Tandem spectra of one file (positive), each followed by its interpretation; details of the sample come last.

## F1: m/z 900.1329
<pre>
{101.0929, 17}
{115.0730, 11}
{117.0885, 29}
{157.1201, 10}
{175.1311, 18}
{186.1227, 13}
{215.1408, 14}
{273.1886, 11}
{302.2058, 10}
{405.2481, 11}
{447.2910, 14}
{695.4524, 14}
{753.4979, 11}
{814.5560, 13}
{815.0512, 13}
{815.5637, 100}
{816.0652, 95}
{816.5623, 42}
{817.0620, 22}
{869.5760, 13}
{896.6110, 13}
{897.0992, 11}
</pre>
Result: Unassigned. Retention time: 8.5 min.

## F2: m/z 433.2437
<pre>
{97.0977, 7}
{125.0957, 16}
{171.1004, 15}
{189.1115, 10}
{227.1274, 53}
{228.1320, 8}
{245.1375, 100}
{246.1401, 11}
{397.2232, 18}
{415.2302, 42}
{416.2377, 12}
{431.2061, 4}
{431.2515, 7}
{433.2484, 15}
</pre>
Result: Tentative composition C21H37O9+. Retention time: 4.1 min.
Annotated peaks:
  415.2302: C21H35O8+ (H2O lost)
  397.2232: C21H33O7+ (2 H2O lost)
  245.1375: C12H21O5+
  227.1274: C12H19O4+
  189.1115: C9H17O4+
  171.1004: C9H15O3+
  125.0957: C8H13O+

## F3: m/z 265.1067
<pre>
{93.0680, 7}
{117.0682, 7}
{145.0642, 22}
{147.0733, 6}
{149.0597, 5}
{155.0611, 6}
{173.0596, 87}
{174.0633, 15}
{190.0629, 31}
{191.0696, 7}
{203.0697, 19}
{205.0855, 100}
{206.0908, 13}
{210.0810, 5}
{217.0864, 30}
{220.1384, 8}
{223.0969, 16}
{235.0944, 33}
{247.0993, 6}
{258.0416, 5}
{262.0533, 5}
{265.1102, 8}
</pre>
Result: Composition C14H17O5+; not identified further. Retention time: 3.5 min.
Annotated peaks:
  223.0969: C12H15O4+ (C2H2O lost)
  217.0864: C13H13O3+ (CH4O2 lost)
  205.0855: C12H13O3+ (C2H4O2 lost)
  203.0697: C12H11O3+ (C2H6O2 lost)
  191.0696: C11H11O3+ (C3H6O2 lost)
  190.0629: C11H10O3+•
  173.0596: C11H9O2+ (C3H8O3 lost)
  149.0597: C9H9O2+
  145.0642: C10H9O+

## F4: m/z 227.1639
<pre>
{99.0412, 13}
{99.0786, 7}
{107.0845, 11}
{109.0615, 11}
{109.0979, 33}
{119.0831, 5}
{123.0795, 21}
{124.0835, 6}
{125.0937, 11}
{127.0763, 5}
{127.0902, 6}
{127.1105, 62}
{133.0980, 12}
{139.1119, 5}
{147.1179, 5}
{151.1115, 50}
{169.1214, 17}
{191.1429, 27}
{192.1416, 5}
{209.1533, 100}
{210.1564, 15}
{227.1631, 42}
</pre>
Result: Likely formula C13H22O3 ([M+H]+, ion C13H23O3+). Retention time: 2.7 min.
Annotated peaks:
  227.1631: precursor
  209.1533: C13H21O2+ (H2O lost)
  191.1429: C13H19O+ (2 H2O lost)
  169.1214: C10H17O2+ (C3H6O lost)
  151.1115: C10H15O+ (C3H8O2 lost)
  139.1119: C9H15O+ (C4H8O2 lost)
  123.0795: C8H11O+
  107.0845: C8H11+

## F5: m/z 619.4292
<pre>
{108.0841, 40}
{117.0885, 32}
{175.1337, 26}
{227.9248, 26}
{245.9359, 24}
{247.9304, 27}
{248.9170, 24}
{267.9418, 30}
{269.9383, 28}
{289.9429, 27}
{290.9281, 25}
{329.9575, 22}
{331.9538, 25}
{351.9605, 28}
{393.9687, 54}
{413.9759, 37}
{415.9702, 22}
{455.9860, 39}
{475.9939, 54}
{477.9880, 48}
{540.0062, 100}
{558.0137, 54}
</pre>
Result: Unassigned. Retention time: 8.7 min.

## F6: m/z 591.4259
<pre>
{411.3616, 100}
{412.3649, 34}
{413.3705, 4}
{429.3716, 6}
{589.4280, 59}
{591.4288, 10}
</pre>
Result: Likely formula C35H58O7 ([M+H]+, ion C35H59O7+). Retention time: 7.1 min.
Annotated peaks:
  591.4288: precursor
  429.3716: C29H49O2+
  411.3616: C29H47O+
Possible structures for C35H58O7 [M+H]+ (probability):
  47% CCC(CCC(C)C1CCC2C3C(=O)C=C4CC(OC5OC(CO)C(O)C(O)C5O)CCC4(C)C3CCC12C)C(C)C
  53% none of these

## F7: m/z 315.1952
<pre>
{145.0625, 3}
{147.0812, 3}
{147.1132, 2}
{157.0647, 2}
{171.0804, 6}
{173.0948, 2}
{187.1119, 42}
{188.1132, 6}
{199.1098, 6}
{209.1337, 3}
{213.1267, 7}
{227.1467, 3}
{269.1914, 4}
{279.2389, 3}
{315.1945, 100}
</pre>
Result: Level 2: 1,4a-dimethyl-9-oxo-7-propan-2-yl-3,4,10,10a-tetrahydro-2H-phenanthrene-1-carboxylic acid | C20H26O3 | [M+H]+ | CC(C)c1ccc2c(c1)C(=O)CC1C(C)(C(=O)O)CCCC21C. (Prenol lipids). Retention time: 5.5 min.
Annotated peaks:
  315.1945: precursor
  213.1267: C15H17O+
  187.1119: C13H15O+
  173.0948: C12H13O+
  171.0804: C12H11O+
  157.0647: C11H9O+
  147.0812: C10H11O+

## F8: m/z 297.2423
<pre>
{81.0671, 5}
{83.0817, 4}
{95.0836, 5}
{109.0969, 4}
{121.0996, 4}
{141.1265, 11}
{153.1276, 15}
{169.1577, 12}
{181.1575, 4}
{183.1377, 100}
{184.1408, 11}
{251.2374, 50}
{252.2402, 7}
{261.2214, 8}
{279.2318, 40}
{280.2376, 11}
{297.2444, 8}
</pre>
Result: Composition C18H33O3+; not identified further. Retention time: 6.2 min.
Annotated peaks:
  297.2444: precursor
  279.2318: C18H31O2+ (H2O lost)
  261.2214: C18H29O+ (2 H2O lost)
  251.2374: C17H31O+ (CH2O2 lost)
  183.1377: C11H19O2+
  181.1575: C12H21O+
  169.1577: C11H21O+
  153.1276: C10H17O+
  141.1265: C9H17O+

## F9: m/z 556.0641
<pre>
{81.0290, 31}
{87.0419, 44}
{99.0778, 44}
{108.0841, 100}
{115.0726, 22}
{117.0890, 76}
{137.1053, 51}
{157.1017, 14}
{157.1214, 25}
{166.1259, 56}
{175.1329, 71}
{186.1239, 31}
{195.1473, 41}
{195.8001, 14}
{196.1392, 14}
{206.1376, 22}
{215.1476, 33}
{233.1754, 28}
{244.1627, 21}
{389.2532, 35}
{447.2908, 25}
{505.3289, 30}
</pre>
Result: Unknown. Retention time: 8.7 min.

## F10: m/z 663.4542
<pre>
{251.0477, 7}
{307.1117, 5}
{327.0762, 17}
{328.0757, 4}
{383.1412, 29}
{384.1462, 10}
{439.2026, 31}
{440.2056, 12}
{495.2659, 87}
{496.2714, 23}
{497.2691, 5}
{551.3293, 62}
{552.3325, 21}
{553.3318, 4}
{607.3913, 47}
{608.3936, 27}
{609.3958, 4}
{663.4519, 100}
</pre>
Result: [M+H]+ of Tris(2,4-di-tert-butylphenyl)phosphate (C42H63O4P); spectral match. O(c1ccc(C(C)(C)C)cc1C(C)(C)C)P(=O)(Oc1ccc(C(C)(C)C)cc1C(C)(C)C)Oc1ccc(C(C)(C)C)cc1C(C)(C)C. Belongs to Organic phosphoric acids and derivatives. Retention time: 10.1 min.
Annotated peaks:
  663.4519: precursor
  607.3913: C38H56O4P+ (C4H8 lost)
  551.3293: C34H48O4P+
  495.2659: C30H40O4P+
  439.2026: C26H32O4P+
  383.1412: C22H24O4P+
  327.0762: C18H16O4P+

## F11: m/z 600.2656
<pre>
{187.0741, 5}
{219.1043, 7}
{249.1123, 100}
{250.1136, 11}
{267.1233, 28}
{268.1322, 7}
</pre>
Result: [M+NH4]+ of C28H38O13. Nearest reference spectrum Lyoniresinol 9'-glucoside, COc1cc(C2c3c(cc(OC)c(O)c3OC)CC(CO)C2COC2OC(CO)C(O)C(O)C2O)cc(OC)c1O; the fit is partial, so an isomer is as likely. Alternative with the same formula: COc1cc(C2c3cc(OC)c(OC4OC(CO)C(O)C(O)C4O)c(OC)c3CC(CO)C2CO)cc(OC)c1O. Compound class: Lignan glycosides. Retention time: 2.6 min.
Annotated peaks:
  267.1233: C14H19O5+
  249.1123: C14H17O4+
  187.0741: C12H11O2+

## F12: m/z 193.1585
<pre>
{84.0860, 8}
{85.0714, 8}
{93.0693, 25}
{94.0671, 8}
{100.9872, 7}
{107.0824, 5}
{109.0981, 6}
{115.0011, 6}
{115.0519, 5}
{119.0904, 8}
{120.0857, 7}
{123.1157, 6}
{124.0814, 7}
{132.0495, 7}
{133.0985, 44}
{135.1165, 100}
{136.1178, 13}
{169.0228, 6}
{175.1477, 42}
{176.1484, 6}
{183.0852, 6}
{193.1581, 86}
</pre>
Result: Composition C13H21O+; not identified further. Retention time: 3.7 min.
Annotated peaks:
  193.1581: precursor
  175.1477: C13H19+ (H2O lost)
  135.1165: C10H15+ (C3H6O lost)
  123.1157: C9H15+ (C4H6O lost)
  93.0693: C7H9+
Possible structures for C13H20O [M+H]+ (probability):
  44% Ionone, CC(=O)C=CC1C(C)=CCCC1(C)C
  5% 1-(3-methyl-6-prop-1-en-2-ylcyclohex-2-en-1-yl)propan-2-one, C=C(C)C1CCC(C)=CC1CC(C)=O
  51% none of these

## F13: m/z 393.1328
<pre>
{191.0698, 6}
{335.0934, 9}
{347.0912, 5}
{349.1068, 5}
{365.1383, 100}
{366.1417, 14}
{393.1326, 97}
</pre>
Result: [M+H-H2O]+ of Tephrosin (C23H22O7); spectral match. C1(=O)c2ccc3c(c2OC2COc4cc(OC)c(OC)cc4C12O)C=CC(C)(C)O3 Alternative with the same formula: [IIN-based: Match] (C=C(C)C1Cc2c(ccc3c2OC2COc4cc(OC)c(OC)cc4C2(O)C3=O)O1). Belongs to Isoflavonoids. Retention time: 4.9 min.
Annotated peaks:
  393.1326: precursor
  365.1383: C22H21O5+ (CO lost)
  349.1068: C21H17O5+ (C2H4O lost)
  347.0912: C21H15O5+ (C2H6O lost)
  191.0698: C11H11O3+

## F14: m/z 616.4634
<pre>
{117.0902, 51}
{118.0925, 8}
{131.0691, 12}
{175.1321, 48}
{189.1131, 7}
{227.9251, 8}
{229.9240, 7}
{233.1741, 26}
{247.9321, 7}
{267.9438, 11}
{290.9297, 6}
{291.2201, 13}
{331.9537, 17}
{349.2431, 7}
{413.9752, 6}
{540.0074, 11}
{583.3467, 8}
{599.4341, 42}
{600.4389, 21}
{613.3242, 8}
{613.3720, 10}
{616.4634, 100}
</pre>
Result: Composition C30H66NO11+; not identified further. Likely class: Organooxygen compounds. Retention time: 4.8 min.
Annotated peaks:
  616.4634: precursor
  599.4341: C30H63O11+ (NH3 lost)
  291.2201: C18H29NO2+•
  233.1741: C12H25O4+
  175.1321: C9H19O3+
  131.0691: C6H11O3+
  117.0902: C6H13O2+
